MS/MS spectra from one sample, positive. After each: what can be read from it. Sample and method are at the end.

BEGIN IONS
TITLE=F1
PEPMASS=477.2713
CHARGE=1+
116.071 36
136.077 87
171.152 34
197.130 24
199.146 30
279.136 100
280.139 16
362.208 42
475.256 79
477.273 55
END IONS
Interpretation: C24H37N4O6+; most likely C24H36N4O6 as [M+H]+. No structure assigned. Estimated probability 0.97. It comes off at 146 s.
Peak assignments: 116.071 C5H10NO2+; 136.077 C8H10NO+; 171.152 C9H19N2O+; 197.130 C10H17N2O2+; 199.146 C10H19N2O2+; 279.136 C14H19N2O4+; 362.208 C19H28N3O4+; 477.273 C24H37N4O6+ precursor

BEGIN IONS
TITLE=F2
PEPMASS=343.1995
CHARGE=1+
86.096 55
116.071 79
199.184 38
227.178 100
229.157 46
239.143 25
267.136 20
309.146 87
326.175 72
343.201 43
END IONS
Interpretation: C15H27N4O5+; most likely C15H26N4O5 as [M+H]+. No structure assigned. Estimated probability 0.92. It comes off at 146 s.
Peak assignments: 86.096 C5H12N+; 116.071 C5H10NO2+; 199.184 C11H23N2O+; 227.178 C12H23N2O2+; 229.157 C11H21N2O3+; 239.143 C12H19N2O3+; 267.136 C13H19N2O4+ loss of C2H8N2O; 326.175 C15H24N3O5+ loss of NH3; 343.201 C15H27N4O5+ precursor

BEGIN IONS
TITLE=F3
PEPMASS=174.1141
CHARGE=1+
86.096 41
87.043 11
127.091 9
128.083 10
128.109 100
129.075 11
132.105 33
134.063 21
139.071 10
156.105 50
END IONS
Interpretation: C8H16NO3+; most likely C8H15NO3 as [M+H]+. No structure assigned. Likely class: Carboxylic acids and derivatives. Estimated probability 0.93. It comes off at 151 s.
Peak assignments: 86.096 C5H12N+ loss of C3H4O3; 87.043 C4H7O2+ loss of C4H9NO; 128.109 C7H14NO+ loss of CH2O2; 132.105 C6H14NO2+ loss of C2H2O; 156.105 C8H14NO2+ loss of H2O
Possible structures for C8H15NO3 [M+H]+ (probability): 49% N-acetyl-l-leucine, CC(=O)NC(CC(C)C)C(=O)O; 9% N-Acetyl-allo-isoleucine, CCC(C)C(NC(C)=O)C(=O)O; 4% N-acetyl-d-norleucine, CCCCC(NC(C)=O)C(=O)O; 38% something else

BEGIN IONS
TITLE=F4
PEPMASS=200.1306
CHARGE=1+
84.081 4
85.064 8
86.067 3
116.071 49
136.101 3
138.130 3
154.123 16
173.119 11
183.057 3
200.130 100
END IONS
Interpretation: C10H18NO3+; most likely C10H17NO3 as [M+H]+. No structure assigned. Likely class: Carboxylic acids and derivatives. Estimated probability 0.91. It comes off at 176 s.
Peak assignments: 84.081 C5H10N+; 85.064 C5H9O+; 116.071 C5H10NO2+ loss of C5H8O; 138.130 C9H16N+ loss of CH2O3; 154.123 C9H16NO+ loss of CH2O2; 173.119 C9H17O3+ loss of HCN; 200.130 C10H18NO3+ precursor
Possible structures for C10H17NO3 [M+H]+ (probability): 13% 1-(2-methylbutanoyl)pyrrolidine-2-carboxylic acid, CCC(C)C(=O)N1CCCC1C(=O)O; 13% 1-(3-methylbutanoyl)pyrrolidine-2-carboxylic acid, CC(C)CC(=O)N1CCCC1C(=O)O; 4% 1-(2,2-dimethylpropanoyl)pyrrolidine-2-carboxylic acid, CC(C)(C)C(=O)N1CCCC1C(=O)O; 3% 1-pentanoylpyrrolidine-2-carboxylic acid, CCCCC(=O)N1CCCC1C(=O)O (in silico); 67% something else

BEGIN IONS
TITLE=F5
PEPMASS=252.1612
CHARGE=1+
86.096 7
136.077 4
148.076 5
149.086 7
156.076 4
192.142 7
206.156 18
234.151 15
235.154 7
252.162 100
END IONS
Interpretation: The ion is C14H22NO3+. Estimated probability 0.90. It comes off at 188 s.
Peak assignments: 86.096 C5H12N+; 136.077 C8H10NO+; 148.076 C9H10NO+; 192.142 C12H18NO+ loss of C2H4O2; 206.156 C13H20NO+ loss of CH2O2; 234.151 C14H20NO2+ loss of H2O; 252.162 C14H22NO3+ precursor

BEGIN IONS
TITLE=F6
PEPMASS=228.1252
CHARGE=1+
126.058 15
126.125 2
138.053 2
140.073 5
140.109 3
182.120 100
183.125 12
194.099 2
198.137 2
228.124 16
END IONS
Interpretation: C11H18NO4+; most likely C11H17NO4 as [M+H]+. No structure assigned. Likely class: Carboxylic acids and derivatives. Estimated probability 0.94. It comes off at 196 s.
Peak assignments: 126.058 C6H8NO2+; 140.073 C7H10NO2+ loss of C4H8O2; 182.120 C10H16NO2+ loss of CH2O2; 228.124 C11H18NO4+ precursor
Possible structures for C11H17NO4 [M+H]+ (probability): 14% 2-(2,6-dioxopiperidin-1-yl)-4-methylpentanoic acid, CC(C)CC(C(=O)O)N1C(=O)CCCC1=O; 14% 2-(2,6-dioxopiperidin-1-yl)-3-methylpentanoic acid, CCC(C)C(C(=O)O)N1C(=O)CCCC1=O; 8% 2-(2,6-dioxopiperidin-1-yl)hexanoic acid, CCCCC(C(=O)O)N1C(=O)CCCC1=O; 64% something else

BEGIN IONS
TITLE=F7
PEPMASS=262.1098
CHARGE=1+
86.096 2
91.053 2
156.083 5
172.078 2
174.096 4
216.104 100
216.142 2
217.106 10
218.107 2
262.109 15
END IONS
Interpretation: C14H16NO4+; most likely C14H15NO4 as [M+H]+. No structure assigned. Estimated probability 0.96. It comes off at 213 s.
Peak assignments: 156.083 C11H10N+; 216.104 C13H14NO2+ loss of CH2O2; 262.109 C14H16NO4+ precursor

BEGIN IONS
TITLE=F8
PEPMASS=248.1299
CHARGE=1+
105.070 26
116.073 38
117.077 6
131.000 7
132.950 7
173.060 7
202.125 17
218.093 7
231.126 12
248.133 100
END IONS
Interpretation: C14H18NO3+; most likely C14H17NO3 as [M+H]+. No structure assigned. Likely class: Carboxylic acids and derivatives. Estimated probability 0.93. It comes off at 229 s.
Peak assignments: 105.070 C8H9+; 116.073 C5H10NO2+; 173.060 C11H9O2+ loss of C3H9NO; 202.125 C13H16NO+ loss of CH2O2; 248.133 C14H18NO3+ precursor

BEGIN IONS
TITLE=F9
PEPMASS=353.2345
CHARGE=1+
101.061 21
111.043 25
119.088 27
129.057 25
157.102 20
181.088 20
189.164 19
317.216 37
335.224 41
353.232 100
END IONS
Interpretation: The ion is C20H33O5+. Estimated probability 0.99. It comes off at 248 s.
Peak assignments: 101.061 C5H9O2+; 119.088 C9H11+; 129.057 C6H9O3+; 157.102 C12H13+; 181.088 C10H13O3+; 189.164 C14H21+; 317.216 C20H29O3+ loss of 2 H2O; 335.224 C20H31O4+ loss of H2O; 353.232 C20H33O5+ precursor

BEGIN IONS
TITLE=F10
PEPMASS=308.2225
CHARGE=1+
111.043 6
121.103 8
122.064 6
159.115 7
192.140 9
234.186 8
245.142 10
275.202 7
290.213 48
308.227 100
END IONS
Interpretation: Tentative composition C18H30NO3+. Estimated probability 0.59. It comes off at 254 s.
Peak assignments: 111.043 C6H7O2+; 121.103 C9H13+; 192.140 C12H18NO+; 234.186 C15H24NO+ loss of C3H6O2; 290.213 C18H28NO2+ loss of H2O; 308.227 C18H30NO3+ precursor

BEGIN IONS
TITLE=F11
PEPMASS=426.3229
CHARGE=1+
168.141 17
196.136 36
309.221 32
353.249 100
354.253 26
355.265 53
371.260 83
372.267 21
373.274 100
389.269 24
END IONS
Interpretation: The ion is C24H44NO5+. Likely class: Steroids and steroid derivatives. Estimated probability 0.96. It comes off at 293 s.
Peak assignments: 168.141 C10H18NO+; 196.136 C11H18NO2+; 309.221 C22H29O+; 355.265 C24H35O2+ loss of H9NO3; 373.274 C24H37O3+ loss of 2 H2O + NH3

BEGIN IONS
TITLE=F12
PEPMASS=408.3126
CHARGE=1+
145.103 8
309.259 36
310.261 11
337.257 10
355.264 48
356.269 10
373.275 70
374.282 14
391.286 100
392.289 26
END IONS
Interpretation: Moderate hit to 12-Ketolithocholic acid, CC(CCC(=O)O)C1CCC2C3CCC4CC(O)CCC4(C)C3CC(=O)C12C; C24H38O4 as [M+NH4]+. The formula is firmer than the structure. (Lipids and lipid-like molecules > Steroids and steroid derivatives). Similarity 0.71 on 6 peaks. It comes off at 377 s.
Peak assignments: 309.259 C23H33+ loss of CH9NO4; 337.257 C24H33O+ loss of H9NO3; 355.264 C24H35O2+ loss of 2 H2O + NH3; 373.275 C24H37O3+ loss of H2O + NH3; 391.286 C24H39O4+ loss of NH3

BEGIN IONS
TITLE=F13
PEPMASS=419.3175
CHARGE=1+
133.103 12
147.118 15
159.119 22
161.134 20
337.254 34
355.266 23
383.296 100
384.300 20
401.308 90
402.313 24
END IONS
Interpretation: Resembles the [M+H-H2O]+ spectrum of Muricholic acid (CC(CCC(=O)O)C1CCC2C3C(O)C(O)C4CC(O)CCC4(C)C3CCC12C, m/z 391.2843); the precursor differs by +C2H4. (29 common, 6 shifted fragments) That gives C26H43O4+. The scaffold is a hypothesis. It comes off at 392 s.
Peak assignments: 133.103 C10H13+; 147.118 C11H15+; 159.119 C12H15+; 161.134 C12H17+; 337.254 C24H33O+ loss of C2H10O3; 355.266 C24H35O2+ loss of C2H8O2; 383.296 C26H39O2+ loss of 2 H2O; 401.308 C26H41O3+ loss of H2O

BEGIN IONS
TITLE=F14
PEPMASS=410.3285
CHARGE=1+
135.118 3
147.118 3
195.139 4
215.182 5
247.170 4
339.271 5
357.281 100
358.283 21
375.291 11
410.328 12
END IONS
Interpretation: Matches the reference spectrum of Deoxycholic acid. Formula C24H40O4, ion [M+NH4]+, structure CC(CCC(=O)O)C1CCC2C3CCC4CC(O)CCC4(C)C3CC(O)C12C. It comes off at 404 s.
Peak assignments: 135.118 C10H15+; 147.118 C11H15+; 195.139 C12H19O2+; 215.182 C16H23+; 339.271 C24H35O+ loss of H9NO3; 357.281 C24H37O2+ loss of 2 H2O + NH3; 375.291 C24H39O3+ loss of H2O + NH3; 410.328 C24H44NO4+ precursor

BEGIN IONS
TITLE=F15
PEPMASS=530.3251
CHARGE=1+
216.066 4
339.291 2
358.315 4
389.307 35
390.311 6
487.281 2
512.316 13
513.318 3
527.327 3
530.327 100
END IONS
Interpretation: [M+H]+ of LPE 22:4, C27H48NO7P. Estimated probability 0.92. It comes off at 473 s.
Peak assignments: 339.291 C21H39O3+; 358.315 C24H40NO+; 389.307 C25H41O3+; 487.281 C25H44O7P+ loss of C2H5N; 512.316 C27H47NO6P+ loss of H2O; 530.327 C27H49NO7P+ precursor

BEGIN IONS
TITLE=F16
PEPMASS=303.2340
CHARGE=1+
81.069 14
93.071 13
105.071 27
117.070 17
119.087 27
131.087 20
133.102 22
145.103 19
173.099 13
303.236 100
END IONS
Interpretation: The ion is C20H31O2+. Estimated probability 1.00. It comes off at 475 s.
Peak assignments: 81.069 C6H9+; 93.071 C7H9+; 105.071 C8H9+; 117.070 C9H9+; 119.087 C9H11+; 131.087 C10H11+; 133.102 C10H13+; 145.103 C11H13+; 173.099 C12H13O+; 303.236 C20H31O2+ precursor

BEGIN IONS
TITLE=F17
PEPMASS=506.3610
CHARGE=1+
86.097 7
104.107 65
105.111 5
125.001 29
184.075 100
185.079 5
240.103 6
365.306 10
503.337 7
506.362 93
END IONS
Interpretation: [M+H]+ of LPC O-18:2, C26H52NO6P. Estimated probability 0.92. It comes off at 484 s.
Peak assignments: 86.097 C5H12N+; 104.107 C5H14NO+; 125.001 C2H6O4P+; 365.306 C23H41O3+; 506.362 C26H53NO6P+ precursor

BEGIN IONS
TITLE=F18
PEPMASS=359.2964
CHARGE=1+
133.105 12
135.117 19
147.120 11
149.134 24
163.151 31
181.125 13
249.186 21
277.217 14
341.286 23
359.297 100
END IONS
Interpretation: The ion is C24H39O2+. Likely class: Steroids and steroid derivatives. Estimated probability 1.00. It comes off at 485 s.
Peak assignments: 135.117 C10H15+; 147.120 C11H15+; 149.134 C11H17+; 163.151 C12H19+; 181.125 C11H17O2+; 249.186 C16H25O2+; 277.217 C18H29O2+ loss of C6H10; 341.286 C24H37O+ loss of H2O; 359.297 C24H39O2+ precursor

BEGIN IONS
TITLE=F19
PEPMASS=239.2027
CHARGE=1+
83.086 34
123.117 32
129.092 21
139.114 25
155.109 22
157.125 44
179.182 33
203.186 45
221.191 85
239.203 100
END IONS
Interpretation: C15H27O2+; most likely C15H26O2 as [M+H]+. No structure assigned. Estimated probability 0.91. It comes off at 488 s.
Peak assignments: 83.086 C6H11+; 123.117 C9H15+; 129.092 C7H13O2+; 139.114 C9H15O+; 155.109 C9H15O2+ loss of C6H12; 157.125 C9H17O2+ loss of C6H10; 179.182 C13H23+ loss of C2H4O2; 221.191 C15H25O+ loss of H2O; 239.203 C15H27O2+ precursor

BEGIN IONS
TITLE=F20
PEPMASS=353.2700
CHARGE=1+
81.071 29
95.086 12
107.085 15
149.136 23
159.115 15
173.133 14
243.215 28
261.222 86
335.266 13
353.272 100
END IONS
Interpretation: The ion is C21H37O4+. Estimated probability 0.99. It comes off at 512 s.
Peak assignments: 81.071 C6H9+; 95.086 C7H11+; 107.085 C8H11+; 173.133 C13H17+; 243.215 C18H27+; 261.222 C18H29O+ loss of C3H8O3; 353.272 C21H37O4+ precursor

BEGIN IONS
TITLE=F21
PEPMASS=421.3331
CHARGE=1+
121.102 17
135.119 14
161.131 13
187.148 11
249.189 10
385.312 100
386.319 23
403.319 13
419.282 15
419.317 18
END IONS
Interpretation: The ion is C26H45O4+. Estimated probability 0.96. It comes off at 520 s.
Peak assignments: 121.102 C9H13+; 135.119 C10H15+; 187.148 C14H19+; 249.189 C16H25O2+; 385.312 C26H41O2+ loss of 2 H2O; 403.319 C26H43O3+ loss of H2O

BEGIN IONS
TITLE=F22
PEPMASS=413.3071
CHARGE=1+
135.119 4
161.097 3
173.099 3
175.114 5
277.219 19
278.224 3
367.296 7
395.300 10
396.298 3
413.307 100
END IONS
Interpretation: The ion is C27H41O3+. Estimated probability 0.97. It comes off at 539 s.
Peak assignments: 135.119 C10H15+; 161.097 C11H13O+; 173.099 C12H13O+; 175.114 C12H15O+; 277.219 C18H29O2+; 395.300 C27H39O2+ loss of H2O; 413.307 C27H41O3+ precursor
Possible structures (probability): 16% CC(CCCC(C)C1CCC2C3=CCC4=CC(=O)CCC4(C)C3CCC21C)C(=O)O as [M+H]+; 6% 3beta-hydroxycholest-5-en-7-one-26-oate, CC(CCCC(C)C1CCC2C3C(=O)C=C4CC(O)CCC4(C)C3CCC12C)C(=O)O as [M+H-H2O]+; 78% something else

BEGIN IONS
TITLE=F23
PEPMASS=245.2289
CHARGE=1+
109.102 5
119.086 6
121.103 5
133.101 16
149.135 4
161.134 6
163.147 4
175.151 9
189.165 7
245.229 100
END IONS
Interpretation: The ion is C18H29+. Estimated probability 1.00. It comes off at 549 s.
Peak assignments: 109.102 C8H13+; 119.086 C9H11+; 121.103 C9H13+; 133.101 C10H13+; 149.135 C11H17+ loss of C7H12; 161.134 C12H17+ loss of C6H12; 175.151 C13H19+ loss of C5H10; 189.165 C14H21+ loss of C4H8; 245.229 C18H29+ precursor
Possible structures for C18H30O [M+H-H2O]+ (probability): 21% octadeca-7,9,12,15-tetraen-6-ol, CCC=CCC=CCC=CC=CC(O)CCCCC; 6% octadeca-4,6,9,12-tetraen-3-ol, CCCCCC=CCC=CCC=CC=CC(O)CC; 6% octadeca-3,6,10,12-tetraen-9-ol, CCC=CCC=CCC(O)C=CC=CCCCCC; 4% octadeca-3,5,9,12-tetraen-7-ol, CCC=CC=CC(O)CC=CCC=CCCCCC; 63% something else

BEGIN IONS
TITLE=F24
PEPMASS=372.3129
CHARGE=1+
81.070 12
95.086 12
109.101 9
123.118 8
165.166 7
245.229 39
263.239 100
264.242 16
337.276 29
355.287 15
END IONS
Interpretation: Level 3: C21H38O4 | [M+NH4]+ | MG 18:2 or isomer. It comes off at 550 s.
Peak assignments: 81.070 C6H9+; 95.086 C7H11+; 109.101 C8H13+; 123.118 C9H15+; 165.166 C12H21+; 245.229 C18H29+; 263.239 C18H31O+; 337.276 C21H37O3+ loss of H2O + NH3

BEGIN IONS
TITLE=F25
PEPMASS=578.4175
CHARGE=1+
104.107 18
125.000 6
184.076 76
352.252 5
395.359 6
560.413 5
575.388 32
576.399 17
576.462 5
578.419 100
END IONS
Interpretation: [M+H]+ of LPC 22:1, C30H60NO7P. Estimated probability 0.90. It comes off at 574 s.
Peak assignments: 104.107 C5H14NO+; 125.000 C2H6O4P+; 560.413 C30H59NO6P+ loss of H2O; 578.419 C30H61NO7P+ precursor

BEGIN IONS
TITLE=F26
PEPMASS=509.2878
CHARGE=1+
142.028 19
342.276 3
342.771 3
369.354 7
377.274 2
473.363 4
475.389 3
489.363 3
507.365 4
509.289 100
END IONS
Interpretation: The ion is C29H42NaO6+. Another ion of the same compound would help confirm this. Estimated probability 0.91. It comes off at 575 s.

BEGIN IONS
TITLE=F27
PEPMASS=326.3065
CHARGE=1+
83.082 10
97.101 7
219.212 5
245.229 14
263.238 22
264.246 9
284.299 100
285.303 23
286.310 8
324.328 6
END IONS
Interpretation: The ion is C20H40NO2+. Estimated probability 1.00. It comes off at 700 s.
Peak assignments: 97.101 C7H13+; 245.229 C18H29+ loss of C2H11NO2; 263.238 C18H31O+ loss of C2H9NO; 284.299 C18H38NO+ loss of C2H2O

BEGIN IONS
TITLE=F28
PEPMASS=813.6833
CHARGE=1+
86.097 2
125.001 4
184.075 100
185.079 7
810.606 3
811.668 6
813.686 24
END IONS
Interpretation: [M+H]+ of SM 42:2;O2, C47H93N2O6P. Estimated probability 0.95. It comes off at 715 s.

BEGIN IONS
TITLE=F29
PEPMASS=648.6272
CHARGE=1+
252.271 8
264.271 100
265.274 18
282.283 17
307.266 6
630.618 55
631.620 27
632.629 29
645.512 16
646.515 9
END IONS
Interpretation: C42H82NO3+; most likely C42H81NO3 as [M+H]+. No structure assigned. Likely class: Sphingolipids. Estimated probability 0.97. It comes off at 735 s.
Peak assignments: 252.271 C17H34N+; 264.271 C18H34N+; 282.283 C18H36NO+; 307.266 C20H35O2+; 630.618 C42H80NO2+ loss of H2O

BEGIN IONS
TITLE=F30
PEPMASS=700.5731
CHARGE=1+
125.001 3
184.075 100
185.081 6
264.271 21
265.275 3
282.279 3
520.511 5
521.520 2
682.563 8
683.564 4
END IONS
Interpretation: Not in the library, but it fragments like HexCer 36:1;O2 offset by -28.0313 = -C2H4. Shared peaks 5, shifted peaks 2. Ion C40H78NO8+, neutral C40H77NO8. The link is tentative. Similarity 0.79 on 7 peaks. It comes off at 754 s.
Peak assignments: 184.075 C12H10NO+; 264.271 C18H34N+; 282.279 C18H36NO+; 520.511 C34H66NO2+

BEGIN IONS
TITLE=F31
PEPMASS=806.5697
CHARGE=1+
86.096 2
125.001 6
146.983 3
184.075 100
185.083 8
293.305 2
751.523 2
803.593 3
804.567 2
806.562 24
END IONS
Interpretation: C46H81NO8P+; most likely C46H80NO8P as [M+H]+. No structure assigned. Likely class: Glycerophospholipids. Estimated probability 0.91. It comes off at 770 s.
Peak assignments: 125.001 C2H6O4P+; 185.083 C9H13O4+

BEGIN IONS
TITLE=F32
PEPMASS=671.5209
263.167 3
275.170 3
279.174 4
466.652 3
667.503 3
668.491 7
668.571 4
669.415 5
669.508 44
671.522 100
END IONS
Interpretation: No confident match or formula. It comes off at 779 s.

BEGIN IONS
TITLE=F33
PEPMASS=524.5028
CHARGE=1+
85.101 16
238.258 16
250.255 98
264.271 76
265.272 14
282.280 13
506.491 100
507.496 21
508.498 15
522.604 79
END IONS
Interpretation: C33H66NO3+; most likely C33H65NO3 as [M+H]+. No structure assigned. Likely class: Sphingolipids. Estimated probability 0.94. It comes off at 805 s.
Peak assignments: 85.101 C6H13+; 238.258 C16H32N+; 250.255 C17H32N+; 264.271 C18H34N+; 282.280 C18H36NO+; 506.491 C33H64NO2+ loss of H2O

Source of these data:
Species: Mus musculus
Instrument: maXis
Antibiotics: none
Health: NASH, HCC, CD8KO
Method: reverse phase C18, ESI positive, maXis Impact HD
Strain: C57Bl/6
Treatment: high-fat diet
Extract: ethanol-water (9:1)
Time: 11 months
Material: feces
Genotype: Cd8a knockout
Project: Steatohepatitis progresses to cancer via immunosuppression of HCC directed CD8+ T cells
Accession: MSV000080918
